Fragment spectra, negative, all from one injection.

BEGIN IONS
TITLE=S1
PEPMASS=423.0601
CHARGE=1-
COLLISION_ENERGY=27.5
59.0138 27 C2H3O2-
61.9883 18
71.0138 16 C3H3O2-
89.0244 14 C3H5O3-
101.0243 10 C4H5O3-
116.9286 10
119.0502 64 C8H7O-
135.0452 11 C8H7O2-
163.0401 29 C9H7O3-
181.0505 10 C9H9O4-
199.0070 24 C8H7O4S-
215.0018 14 C8H7O5S-
261.0064 8
423.0600 100 C15H19O12S- (precursor)
END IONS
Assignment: The ion is C15H19O12S-.

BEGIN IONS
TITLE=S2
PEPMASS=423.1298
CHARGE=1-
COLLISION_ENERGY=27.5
121.0297 10 C7H5O2-
135.0452 11 C8H7O2-
136.0532 11 C8H8O2-•
137.0609 100 C8H9O2-
149.0245 19 C8H5O3-
165.0557 40 C9H9O3-
179.0347 15 C9H7O4-
209.0455 73 C10H9O5-
245.0455 9 C13H9O5-
289.0355 23 C14H9O7-
289.0718 15 C15H13O6-
315.0872 20 C17H15O6-
341.0661 22
359.0772 47 C18H15O8- loss of C2H8O2
END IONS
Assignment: Ion C20H23O10-, likely [M-H]- of C20H24O10; structure open.

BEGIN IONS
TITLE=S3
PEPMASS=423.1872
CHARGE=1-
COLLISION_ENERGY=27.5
59.0138 100 C2H3O2-
71.0138 61 C3H3O2-
73.0295 18 C3H5O2-
85.0294 19 C4H5O2-
89.0244 48 C3H5O3-
99.0088 10 C4H3O3-
101.0245 41 C4H5O3-
113.0245 22 C5H5O3-
119.0351 15 C4H7O4-
161.0456 14 C6H9O5-
201.1132 12 C10H17O4-
291.1450 33 C13H23O7-
363.1661 40 C16H27O9- loss of C2H4O2
423.1861 54 C18H31O11- (precursor)
END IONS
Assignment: The ion is C18H31O11-.

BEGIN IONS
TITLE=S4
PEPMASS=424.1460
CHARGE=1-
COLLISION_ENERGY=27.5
59.0138 7 C2H3O2-
61.9883 100
71.0138 3
89.0244 3
101.0244 2
END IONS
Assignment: Formula only (level 4): ion C16H26NO12-; adduct uncertain.

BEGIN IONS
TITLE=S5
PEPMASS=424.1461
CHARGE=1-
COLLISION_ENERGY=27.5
59.0138 5 C2H3O2-
61.9883 100
89.0244 2
END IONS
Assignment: The ion is best explained as C16H26NO12-.
